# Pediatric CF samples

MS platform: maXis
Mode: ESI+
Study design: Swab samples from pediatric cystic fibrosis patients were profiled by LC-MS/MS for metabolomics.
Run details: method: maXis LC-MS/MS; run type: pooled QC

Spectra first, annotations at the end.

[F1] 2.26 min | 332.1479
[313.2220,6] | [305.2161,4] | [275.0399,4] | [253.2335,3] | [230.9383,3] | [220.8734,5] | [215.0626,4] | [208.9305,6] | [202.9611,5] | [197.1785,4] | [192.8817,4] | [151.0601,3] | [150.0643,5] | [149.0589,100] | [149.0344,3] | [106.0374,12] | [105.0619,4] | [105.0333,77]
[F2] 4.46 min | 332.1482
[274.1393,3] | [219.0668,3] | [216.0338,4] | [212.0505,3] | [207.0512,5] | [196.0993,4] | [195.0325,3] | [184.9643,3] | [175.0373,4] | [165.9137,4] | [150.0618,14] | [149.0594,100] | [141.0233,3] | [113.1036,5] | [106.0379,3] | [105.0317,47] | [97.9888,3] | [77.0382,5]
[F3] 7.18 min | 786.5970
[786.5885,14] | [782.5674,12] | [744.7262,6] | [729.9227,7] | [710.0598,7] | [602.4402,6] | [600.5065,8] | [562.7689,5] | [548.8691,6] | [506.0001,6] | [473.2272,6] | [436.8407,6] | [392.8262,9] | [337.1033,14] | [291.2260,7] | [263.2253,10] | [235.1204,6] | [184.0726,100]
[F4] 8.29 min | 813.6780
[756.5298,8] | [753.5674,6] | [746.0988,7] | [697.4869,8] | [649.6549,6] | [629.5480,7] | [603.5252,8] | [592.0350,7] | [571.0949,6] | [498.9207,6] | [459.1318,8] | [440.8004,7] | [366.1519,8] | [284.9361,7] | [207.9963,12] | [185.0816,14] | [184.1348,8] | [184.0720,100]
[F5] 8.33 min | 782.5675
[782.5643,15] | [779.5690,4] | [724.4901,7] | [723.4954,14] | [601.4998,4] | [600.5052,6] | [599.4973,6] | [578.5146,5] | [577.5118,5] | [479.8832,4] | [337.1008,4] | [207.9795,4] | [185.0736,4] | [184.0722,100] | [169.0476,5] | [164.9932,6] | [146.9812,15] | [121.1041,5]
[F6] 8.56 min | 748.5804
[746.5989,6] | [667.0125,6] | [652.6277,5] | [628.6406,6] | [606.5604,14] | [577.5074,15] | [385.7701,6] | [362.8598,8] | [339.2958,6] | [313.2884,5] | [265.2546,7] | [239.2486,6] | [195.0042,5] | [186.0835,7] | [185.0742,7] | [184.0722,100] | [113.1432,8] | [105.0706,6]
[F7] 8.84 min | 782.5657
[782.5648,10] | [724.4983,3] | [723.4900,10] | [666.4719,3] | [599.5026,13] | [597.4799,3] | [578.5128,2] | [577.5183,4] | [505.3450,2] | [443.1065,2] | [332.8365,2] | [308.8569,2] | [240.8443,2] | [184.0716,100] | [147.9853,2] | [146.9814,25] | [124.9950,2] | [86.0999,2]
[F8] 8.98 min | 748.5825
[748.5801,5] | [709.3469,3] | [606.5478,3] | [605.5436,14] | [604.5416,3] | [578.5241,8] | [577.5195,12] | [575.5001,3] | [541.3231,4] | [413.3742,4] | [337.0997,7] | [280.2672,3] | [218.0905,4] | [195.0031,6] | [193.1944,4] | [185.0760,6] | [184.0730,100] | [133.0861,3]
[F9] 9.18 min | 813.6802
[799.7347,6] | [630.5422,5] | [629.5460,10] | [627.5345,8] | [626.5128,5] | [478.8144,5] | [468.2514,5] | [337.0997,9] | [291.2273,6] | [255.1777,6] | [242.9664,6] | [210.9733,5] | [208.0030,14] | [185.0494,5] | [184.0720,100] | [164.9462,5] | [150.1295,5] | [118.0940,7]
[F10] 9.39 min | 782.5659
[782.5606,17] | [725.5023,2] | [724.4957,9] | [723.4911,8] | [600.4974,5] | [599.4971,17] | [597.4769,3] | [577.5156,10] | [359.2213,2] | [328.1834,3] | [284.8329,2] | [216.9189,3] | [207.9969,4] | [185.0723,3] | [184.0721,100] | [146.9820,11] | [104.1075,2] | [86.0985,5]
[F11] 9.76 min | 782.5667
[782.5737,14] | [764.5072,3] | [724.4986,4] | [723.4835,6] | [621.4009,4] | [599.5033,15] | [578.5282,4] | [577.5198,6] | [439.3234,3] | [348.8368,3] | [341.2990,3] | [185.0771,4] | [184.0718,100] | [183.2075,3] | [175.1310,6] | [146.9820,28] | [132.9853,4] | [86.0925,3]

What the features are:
F1 (332.1479): The ion is C18H22NO5+. This ion alone may not settle the call.
Peak assignments: 105.0333: C7H5O+ | 149.0589: C9H9O2+
F2 (332.1482): The ion is C18H22NO5+. This ion alone may not settle the call.
Peak assignments: 77.0382: C6H5+ | 149.0594: C9H9O2+
F3 (786.5970): Lipid: PC 36:2 (C44H84NO8P, [M+H]+). Only the total of carbons and double bonds is known.
Peak assignments: 184.0726: C5H15NO4P+ | 337.1033: C13H22O8P+
F4 (813.6780): sphingomyelin; SM 42:2;O2; C47H93N2O6P; [M+H]+. Sum composition; the individual chains are not resolved.
Peak assignments: 184.0720: C5H15NO4P+
F5 (782.5675): The ion is C42H82NNaO8P+. Likely class: Glycerophospholipids.
Peak assignments: 146.9812: C2H5NaO4P+ | 599.4973: C37H68NaO4+ | 600.5052: C33H72NNaO4P+ | 724.4901: C38H72NNaO8P+ loss of C4H10 | 782.5643: precursor
F6 (748.5804): phosphatidylcholine; PC 33:0; C41H82NO8P; [M+H]+. Sum composition; the individual chains are not resolved.
Peak assignments: 105.0706: C8H9+ | 184.0722: C5H15NO4P+ | 195.0042: C5H8O6P+ | 313.2884: C23H37+ | 577.5074: C36H67NO4+•
F7 (782.5657): The ion is C42H82NNaO8P+. Likely class: Glycerophospholipids.
Peak assignments: 146.9814: C2H5NaO4P+ | 184.0716: C9H12O4+• | 577.5183: C37H69O4+ | 599.5026: C39H67O4+ | 723.4900: C39H73NaO8P+ loss of C3H9N | 782.5648: precursor
F8 (748.5825): Fragments are those of a phosphatidylcholine. Mass fits PC 33:0, C41H82NO8P, as [M+H]+.
Peak assignments: 184.0730: C5H15NO4P+ | 578.5241: C33H73NO4P+ | 748.5801: precursor
F9 (813.6802): Level 3: SM 42:2;O2 | C47H93N2O6P | [M+H]+.
Peak assignments: 184.0720: C5H15NO4P+
F10 (782.5659): The ion is C42H82NNaO8P+. Likely class: Glycerophospholipids.
Peak assignments: 146.9820: C2H5NaO4P+ | 599.4971: C37H68NaO4+ | 600.4974: C36H67NNaO4+ | 723.4911: C39H73NaO8P+ loss of C3H9N | 782.5606: precursor
F11 (782.5667): The ion is C42H82NNaO8P+. Likely class: Glycerophospholipids.
Peak assignments: 146.9820: C2H5NaO4P+ | 599.5033: C39H67O4+ | 782.5737: precursor
